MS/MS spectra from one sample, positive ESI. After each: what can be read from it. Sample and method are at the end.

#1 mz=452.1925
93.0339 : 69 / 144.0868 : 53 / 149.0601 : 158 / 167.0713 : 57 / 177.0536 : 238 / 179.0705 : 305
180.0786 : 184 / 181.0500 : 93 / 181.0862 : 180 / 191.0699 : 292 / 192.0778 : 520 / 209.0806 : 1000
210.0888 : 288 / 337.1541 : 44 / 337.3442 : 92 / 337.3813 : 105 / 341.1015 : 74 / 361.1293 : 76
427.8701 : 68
Likely formula C22H26O9 ([M+NH4]+, ion C22H30NO9+). RT = 4.2 min.
Peak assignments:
m/z 93.0339 C6H5O+
m/z 149.0601 C9H9O2+
m/z 167.0713 C9H11O3+
m/z 179.0705 C10H11O3+
m/z 180.0786 C10H12O3+•
m/z 181.0500 C9H9O4+
m/z 181.0862 C10H13O3+
m/z 191.0699 C11H11O3+
m/z 192.0778 C11H12O3+•
m/z 209.0806 C11H13O4+
m/z 210.0888 C11H14O4+•
m/z 341.1015 C19H17O6+
m/z 361.1293 C19H21O7+

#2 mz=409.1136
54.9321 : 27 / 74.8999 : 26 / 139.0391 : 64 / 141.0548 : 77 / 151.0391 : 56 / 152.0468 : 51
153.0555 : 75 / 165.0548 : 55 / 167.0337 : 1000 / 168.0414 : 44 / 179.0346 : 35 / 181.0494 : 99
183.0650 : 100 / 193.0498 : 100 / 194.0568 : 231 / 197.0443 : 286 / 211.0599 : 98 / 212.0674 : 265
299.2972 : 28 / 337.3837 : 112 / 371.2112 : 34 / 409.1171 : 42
Likely formula C19H20O10 ([M+H]+, ion C19H21O10+). RT = 4.7 min.
Structure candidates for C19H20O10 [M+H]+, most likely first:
COc1cc(C(=O)C(CO)Oc2c(OC)cc(C(=O)O)cc2OC)cc(O)c1O (in silico) (17%)
COc1cc(C(=O)C(CO)Oc2c(OC)cc(C(=O)O)cc2OC)c(O)cc1O (in silico) (4%)
none of these (79%)
Peak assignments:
m/z 139.0391 C7H7O3+
m/z 141.0548 C7H9O3+
m/z 151.0391 C8H7O3+
m/z 153.0555 C8H9O3+
m/z 165.0548 C9H9O3+
m/z 167.0337 C8H7O4+
m/z 181.0494 C9H9O4+
m/z 183.0650 C9H11O4+
m/z 193.0498 C10H9O4+
m/z 194.0568 C10H10O4+•
m/z 197.0443 C9H9O5+
m/z 211.0599 C10H11O5+
m/z 212.0674 C10H12O5+•
m/z 409.1171 C19H21O10+ (precursor)

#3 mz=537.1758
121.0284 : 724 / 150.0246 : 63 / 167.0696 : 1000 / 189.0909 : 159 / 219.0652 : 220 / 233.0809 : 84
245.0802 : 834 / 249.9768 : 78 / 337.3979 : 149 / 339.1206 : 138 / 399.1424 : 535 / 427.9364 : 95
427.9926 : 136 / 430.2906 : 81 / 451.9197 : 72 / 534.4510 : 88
Composition C29H29O10+; not identified further. RT = 6.3 min.
Peak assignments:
m/z 121.0284 C7H5O2+
m/z 167.0696 C9H11O3+
m/z 189.0909 C12H13O2+
m/z 219.0652 C12H11O4+
m/z 233.0809 C13H13O4+
m/z 245.0802 C14H13O4+
m/z 399.1424 C22H23O7+

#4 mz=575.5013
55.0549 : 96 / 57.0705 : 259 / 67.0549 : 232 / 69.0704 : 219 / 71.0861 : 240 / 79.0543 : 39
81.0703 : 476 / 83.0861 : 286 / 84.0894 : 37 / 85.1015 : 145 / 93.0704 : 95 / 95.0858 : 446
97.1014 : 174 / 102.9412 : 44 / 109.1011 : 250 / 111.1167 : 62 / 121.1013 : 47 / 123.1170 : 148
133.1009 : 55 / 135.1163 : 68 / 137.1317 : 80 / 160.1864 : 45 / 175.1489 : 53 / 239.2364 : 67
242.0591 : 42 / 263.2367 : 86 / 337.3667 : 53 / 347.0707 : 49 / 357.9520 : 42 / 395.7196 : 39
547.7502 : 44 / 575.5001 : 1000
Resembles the [M+H-H2O]+ spectrum of DG 34:1 (m/z 577.5190); the precursor differs by -H2. That gives C37H67O4+. The link is tentative. RT = 7.5 min.
Peak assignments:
m/z 55.0549 C4H7+
m/z 57.0705 C4H9+
m/z 67.0549 C5H7+
m/z 69.0704 C5H9+
m/z 71.0861 C5H11+
m/z 79.0543 C6H7+
m/z 81.0703 C6H9+
m/z 83.0861 C6H11+
m/z 85.1015 C6H13+
m/z 93.0704 C7H9+
m/z 95.0858 C7H11+
m/z 97.1014 C7H13+
m/z 109.1011 C8H13+
m/z 111.1167 C8H15+
m/z 121.1013 C9H13+
m/z 123.1170 C9H15+
m/z 133.1009 C10H13+
m/z 135.1163 C10H15+
m/z 137.1317 C10H17+
m/z 175.1489 C13H19+
m/z 239.2364 C16H31O+
m/z 263.2367 C18H31O+
m/z 575.5001 C37H67O4+ (precursor)

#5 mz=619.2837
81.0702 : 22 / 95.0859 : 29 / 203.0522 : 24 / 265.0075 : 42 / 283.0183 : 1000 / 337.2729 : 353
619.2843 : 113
[M+Na]+ of LPI 18:2, C27H49O12P. RT = 7.6 min.
Peak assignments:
m/z 265.0075 C6H11NaO8P+
m/z 283.0183 C6H13NaO9P+
m/z 619.2843 C27H49NaO12P+ (precursor)

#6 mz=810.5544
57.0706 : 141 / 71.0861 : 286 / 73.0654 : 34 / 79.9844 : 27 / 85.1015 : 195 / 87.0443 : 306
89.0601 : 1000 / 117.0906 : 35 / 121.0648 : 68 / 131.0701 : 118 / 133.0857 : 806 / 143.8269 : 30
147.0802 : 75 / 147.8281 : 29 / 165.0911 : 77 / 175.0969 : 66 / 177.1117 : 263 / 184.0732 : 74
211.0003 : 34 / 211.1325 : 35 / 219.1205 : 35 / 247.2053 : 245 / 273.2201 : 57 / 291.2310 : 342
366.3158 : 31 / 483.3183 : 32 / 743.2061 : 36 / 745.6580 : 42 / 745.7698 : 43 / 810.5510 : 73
Likely formula C41H76O14 ([M+NH4]+, ion C41H80NO14+). RT = 8.4 min.
Structure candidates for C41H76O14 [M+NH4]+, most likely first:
CCCCCCCCCc1ccc(OCCOCCOCCOCCOCCOCCOCCOCCOCCOCCOCCOCCOCCO)cc1 (46%)
CCCCCCC(C)(C)c1ccc(OCCOCCOCCOCCOCCOCCOCCOCCOCCOCCOCCOCCOCCO)cc1 (7%)
CCC(C)CCC(CC)c1ccc(OCCOCCOCCOCCOCCOCCOCCOCCOCCOCCOCCOCCOCCO)cc1 (5%)
CCCCCC(C)(CC)c1ccc(OCCOCCOCCOCCOCCOCCOCCOCCOCCOCCOCCOCCOCCO)cc1 (4%)
none of these (38%)
Peak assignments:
m/z 57.0706 C4H9+
m/z 71.0861 C5H11+
m/z 85.1015 C6H13+
m/z 87.0443 C4H7O2+
m/z 89.0601 C4H9O2+
m/z 121.0648 C8H9O+
m/z 131.0701 C6H11O3+
m/z 133.0857 C6H13O3+
m/z 147.0802 C10H11O+
m/z 165.0911 C10H13O2+
m/z 175.0969 C8H15O4+
m/z 177.1117 C8H17O4+
m/z 247.2053 C17H27O+
m/z 291.2310 C19H31O2+
m/z 810.5510 C41H80NO14+ (precursor)

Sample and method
Organism or sample type: Trachycarpus fortunei
Instrument: Orbitrap Fusion
Sample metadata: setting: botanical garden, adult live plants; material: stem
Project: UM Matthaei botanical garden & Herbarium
